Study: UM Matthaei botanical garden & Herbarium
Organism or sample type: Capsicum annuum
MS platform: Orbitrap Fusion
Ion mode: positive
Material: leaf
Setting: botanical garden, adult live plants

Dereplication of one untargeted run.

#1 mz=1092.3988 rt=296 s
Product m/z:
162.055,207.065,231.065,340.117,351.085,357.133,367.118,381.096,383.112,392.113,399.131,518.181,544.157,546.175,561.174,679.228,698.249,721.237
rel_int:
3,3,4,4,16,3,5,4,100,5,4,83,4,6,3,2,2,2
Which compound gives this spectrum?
Unassigned.

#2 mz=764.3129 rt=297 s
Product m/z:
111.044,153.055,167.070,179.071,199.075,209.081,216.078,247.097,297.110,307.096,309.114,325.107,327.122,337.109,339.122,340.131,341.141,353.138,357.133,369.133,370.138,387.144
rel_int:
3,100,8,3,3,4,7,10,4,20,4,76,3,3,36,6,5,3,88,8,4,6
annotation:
-,C8H9O3+,C9H11O3+,-,-,C11H13O4+,-,C14H15O4+,-,C19H15O4+,-,C19H17O5+,-,-,C20H19O5+,-,-,-,C20H21O6+,C21H21O6+,-,C21H23O7+
Which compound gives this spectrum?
Likely formula C37H46O16 ([M+NH4]+, ion C37H50NO16+). Class: 2-arylbenzofuran flavonoids. Estimated probability 0.98.
Candidates for C37H46O16 [M+NH4]+, with the chance of each: COc1cc(C(O)C(CO)Oc2c(OC)cc(C3Oc4c(OC)cc(C=CCO)cc4C3COC3OC(CO)C(O)C(O)C3O)cc2OC)ccc1O, p=13%; COc1cc(C(O)C(CO)Oc2c(OC)cc(C3Oc4c(OC)cc(C=CCO)cc4C3CO)cc2OC)ccc1OC1OC(CO)C(O)C(O)C1O (in silico), p=3%; other, p=84%

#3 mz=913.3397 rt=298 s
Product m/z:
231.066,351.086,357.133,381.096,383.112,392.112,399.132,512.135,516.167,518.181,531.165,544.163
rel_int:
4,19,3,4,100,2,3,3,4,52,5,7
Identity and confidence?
No confident match or formula.

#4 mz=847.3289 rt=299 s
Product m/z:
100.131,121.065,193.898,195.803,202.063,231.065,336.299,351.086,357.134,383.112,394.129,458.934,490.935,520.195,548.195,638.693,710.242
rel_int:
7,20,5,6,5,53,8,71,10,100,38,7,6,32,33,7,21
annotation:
-,C8H9O+,-,-,-,C13H11O4+,-,C20H15O6+,C20H21O6+,C21H19O7+,C22H20NO6+,-,-,C26H32O11+•,C33H28N2O6+•,-,-
What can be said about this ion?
Likely formula C44H50N2O15 ([M+H]+, ion C44H51N2O15+). Class: Lignan glycosides. Estimated probability 0.96.

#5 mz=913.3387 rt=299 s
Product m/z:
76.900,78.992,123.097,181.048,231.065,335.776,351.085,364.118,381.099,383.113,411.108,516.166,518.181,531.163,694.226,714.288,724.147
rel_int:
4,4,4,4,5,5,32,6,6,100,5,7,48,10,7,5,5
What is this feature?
Unassigned.

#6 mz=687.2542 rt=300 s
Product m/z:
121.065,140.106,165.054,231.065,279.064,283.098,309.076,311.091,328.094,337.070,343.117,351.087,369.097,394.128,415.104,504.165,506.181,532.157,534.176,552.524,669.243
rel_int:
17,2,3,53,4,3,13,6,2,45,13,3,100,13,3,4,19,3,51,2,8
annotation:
C8H9O+,-,-,C13H11O4+,-,-,C18H13O5+,C18H15O5+,-,C19H13O6+,C19H19O6+,-,C20H17O7+,C22H20NO6+,-,C28H26NO8+,C28H28NO8+,-,C29H28NO9+,-,C37H37N2O10+ (H2O lost)
Which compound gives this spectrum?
Likely formula C37H38N2O11 ([M+H]+, ion C37H39N2O11+). Class: Aryltetralin lignans. Estimated probability 0.97.

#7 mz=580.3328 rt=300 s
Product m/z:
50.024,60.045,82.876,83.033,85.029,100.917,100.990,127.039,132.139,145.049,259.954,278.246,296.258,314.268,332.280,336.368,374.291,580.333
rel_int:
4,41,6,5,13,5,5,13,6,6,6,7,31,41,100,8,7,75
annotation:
-,C2H6NO+,-,-,C4H5O2+,-,-,C6H7O3+,C7H18NO+,C6H9O4+,-,-,C18H34NO2+,C18H36NO3+,C18H38NO4+,-,C20H40NO5+,precursor
What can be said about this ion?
Likely formula C27H49NO12 ([M+H]+, ion C27H50NO12+). Class: Fatty Acyls. Estimated probability 0.92.

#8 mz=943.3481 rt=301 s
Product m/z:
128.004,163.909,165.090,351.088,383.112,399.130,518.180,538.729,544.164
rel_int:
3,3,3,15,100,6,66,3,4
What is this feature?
No confident match or formula.

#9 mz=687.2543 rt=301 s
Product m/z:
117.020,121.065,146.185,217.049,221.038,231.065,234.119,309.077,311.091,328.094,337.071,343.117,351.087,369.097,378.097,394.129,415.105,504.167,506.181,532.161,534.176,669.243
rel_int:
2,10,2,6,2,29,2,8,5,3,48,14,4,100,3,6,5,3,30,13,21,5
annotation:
-,C8H9O+,-,C12H9O4+,-,C13H11O4+,-,C18H13O5+,C18H15O5+,-,C19H13O6+,C19H19O6+,-,C20H17O7+,-,C22H20NO6+,-,-,C28H28NO8+,C29H26NO9+,C29H28NO9+,C37H37N2O10+ (H2O lost)
What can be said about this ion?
Likely formula C37H38N2O11 ([M+H]+, ion C37H39N2O11+). Class: Aryltetralin lignans. Estimated probability 0.97.

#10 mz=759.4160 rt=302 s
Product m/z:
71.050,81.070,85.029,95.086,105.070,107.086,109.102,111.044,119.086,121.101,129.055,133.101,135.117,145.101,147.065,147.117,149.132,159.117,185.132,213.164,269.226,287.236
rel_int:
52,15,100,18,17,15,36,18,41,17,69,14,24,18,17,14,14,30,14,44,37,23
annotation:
C4H7O+,C6H9+,C4H5O2+,C7H11+,C8H9+,C8H11+,C8H13+,C6H7O2+,C9H11+,C9H13+,C6H9O3+,C10H13+,C10H15+,C11H13+,C6H11O4+,C11H15+,C11H17+,C12H15+,C14H17+,C16H21+,C20H29+,C20H31O+
Best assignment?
Likely formula C38H62O15 ([M+H]+, ion C38H63O15+). Class: Prenol lipids. Estimated probability 0.94.

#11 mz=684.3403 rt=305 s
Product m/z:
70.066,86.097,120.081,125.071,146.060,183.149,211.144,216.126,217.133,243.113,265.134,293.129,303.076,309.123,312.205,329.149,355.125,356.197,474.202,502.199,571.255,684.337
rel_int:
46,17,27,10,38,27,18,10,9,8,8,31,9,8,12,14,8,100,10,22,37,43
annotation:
C4H8N+,C5H12N+,C8H10N+,C6H9N2O+,C9H8NO+,C10H19N2O+,C11H19N2O2+,C13H16N2O+•,C13H17N2O+,C14H15N2O2+,C17H17N2O+,C18H17N2O2+,C18H11N2O3+,C18H17N2O3+,C16H28N2O4+•,C18H21N2O4+,C14H19N4O7+,C20H26N3O3+,C27H28N3O5+,-,C32H35N4O6+,precursor
Identity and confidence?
Likely formula C38H45N5O7 ([M+H]+, ion C38H46N5O7+). Estimated probability 0.95.

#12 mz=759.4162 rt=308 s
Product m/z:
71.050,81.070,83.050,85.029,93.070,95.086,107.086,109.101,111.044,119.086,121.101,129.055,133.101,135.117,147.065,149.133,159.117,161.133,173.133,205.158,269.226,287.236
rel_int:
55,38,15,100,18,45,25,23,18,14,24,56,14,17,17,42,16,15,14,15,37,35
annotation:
C4H7O+,C6H9+,C5H7O+,C4H5O2+,C7H9+,C7H11+,C8H11+,C8H13+,C6H7O2+,C9H11+,C9H13+,C6H9O3+,C10H13+,C10H15+,C6H11O4+,C11H17+,C12H15+,C12H17+,C13H17+,C14H21O+,C20H29+,C20H31O+
Annotation?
Likely formula C38H62O15 ([M+H]+, ion C38H63O15+). Class: Prenol lipids. Estimated probability 0.95.
